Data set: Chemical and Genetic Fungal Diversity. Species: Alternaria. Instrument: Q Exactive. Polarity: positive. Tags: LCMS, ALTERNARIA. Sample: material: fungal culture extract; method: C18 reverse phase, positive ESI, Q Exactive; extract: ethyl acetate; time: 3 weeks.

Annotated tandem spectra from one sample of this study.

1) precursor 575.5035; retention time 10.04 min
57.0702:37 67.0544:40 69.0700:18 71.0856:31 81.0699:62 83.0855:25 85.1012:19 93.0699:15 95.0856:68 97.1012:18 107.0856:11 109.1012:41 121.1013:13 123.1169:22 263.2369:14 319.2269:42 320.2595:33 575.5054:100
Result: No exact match. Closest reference: DG 34:1 ([M+H-H2O]+ 577.5190), shifted by -2.0157 (-H2). Ion formula C37H67O4+. The scaffold is a hypothesis.
Fragment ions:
- 57.0702 = C4H9+
- 67.0544 = C5H7+
- 69.0700 = C5H9+
- 71.0856 = C5H11+
- 81.0699 = C6H9+
- 83.0855 = C6H11+
- 85.1012 = C6H13+
- 93.0699 = C7H9+
- 95.0856 = C7H11+
- 97.1012 = C7H13+
- 107.0856 = C8H11+
- 109.1012 = C8H13+
- 123.1169 = C9H15+
- 263.2369 = C18H31O+
- 575.5054 = C37H67O4+ precursor

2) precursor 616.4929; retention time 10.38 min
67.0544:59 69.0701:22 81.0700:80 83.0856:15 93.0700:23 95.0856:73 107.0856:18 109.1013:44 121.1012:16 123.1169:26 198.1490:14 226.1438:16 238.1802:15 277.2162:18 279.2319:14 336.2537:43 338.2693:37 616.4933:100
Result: Tentative composition C38H66NO5+.
Fragment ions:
- 67.0544 = C5H7+
- 69.0701 = C5H9+
- 81.0700 = C6H9+
- 83.0856 = C6H11+
- 93.0700 = C7H9+
- 95.0856 = C7H11+
- 107.0856 = C8H11+
- 109.1013 = C8H13+
- 123.1169 = C9H15+
- 198.1490 = C11H20NO2+
- 226.1438 = C12H20NO3+
- 238.1802 = C14H24NO2+
- 277.2162 = C18H29O2+
- 279.2319 = C18H31O2+
- 336.2537 = C20H34NO3+
- 338.2693 = C20H36NO3+
- 616.4933 = C38H66NO5+ precursor

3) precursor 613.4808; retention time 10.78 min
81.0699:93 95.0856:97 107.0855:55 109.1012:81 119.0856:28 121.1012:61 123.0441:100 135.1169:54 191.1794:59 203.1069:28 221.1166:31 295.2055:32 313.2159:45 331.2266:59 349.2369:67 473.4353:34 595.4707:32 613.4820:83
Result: The ion is C37H66NaO5+. This ion alone may not settle the call.
Fragment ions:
- 81.0699 = C6H9+
- 95.0856 = C7H11+
- 107.0855 = C8H11+
- 109.1012 = C8H13+
- 119.0856 = C9H11+
- 123.0441 = C7H7O2+
- 135.1169 = C10H15+
- 191.1794 = C14H23+
- 203.1069 = C13H15O2+
- 221.1166 = C13H17O3+
- 295.2055 = C21H27O+
- 313.2159 = C21H29O2+
- 331.2266 = C21H31O3+
- 349.2369 = C21H33O4+
- 473.4353 = C32H57O2+ (C5H9NaO3 lost)
- 595.4707 = C37H64NaO4+ (H2O lost)
- 613.4820 = C37H66NaO5+ precursor

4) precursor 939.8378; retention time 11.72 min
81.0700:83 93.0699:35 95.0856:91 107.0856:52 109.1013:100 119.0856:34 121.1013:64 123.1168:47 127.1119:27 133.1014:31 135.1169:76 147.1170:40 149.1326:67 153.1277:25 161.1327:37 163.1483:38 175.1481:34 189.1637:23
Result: Tentative composition C61H111O6+.
Fragment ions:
- 81.0700 = C6H9+
- 93.0699 = C7H9+
- 95.0856 = C7H11+
- 107.0856 = C8H11+
- 109.1013 = C8H13+
- 119.0856 = C9H11+
- 123.1168 = C9H15+
- 127.1119 = C8H15O+
- 133.1014 = C10H13+
- 135.1169 = C10H15+
- 147.1170 = C11H15+
- 149.1326 = C11H17+
- 153.1277 = C10H17O+
- 161.1327 = C12H17+
- 163.1483 = C12H19+
- 175.1481 = C13H19+
- 189.1637 = C14H21+

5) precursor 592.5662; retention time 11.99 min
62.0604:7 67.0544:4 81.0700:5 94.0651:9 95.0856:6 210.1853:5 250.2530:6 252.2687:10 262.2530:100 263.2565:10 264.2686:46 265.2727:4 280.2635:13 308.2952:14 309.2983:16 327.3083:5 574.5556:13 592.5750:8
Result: Lipid: Cer 38:2;O2 (C38H73NO3, [M+H]+). Sum composition; the individual chains are not resolved.
Fragment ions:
- 62.0604 = C2H8NO+
- 67.0544 = C5H7+
- 81.0700 = C6H9+
- 94.0651 = C6H8N+
- 95.0856 = C7H11+
- 210.1853 = C13H24NO+
- 250.2530 = C17H32N+
- 252.2687 = C17H34N+
- 262.2530 = C18H32N+
- 264.2686 = C18H34N+
- 280.2635 = C18H34NO+
- 308.2952 = C20H38NO+
- 574.5556 = C38H72NO2+ (H2O lost)
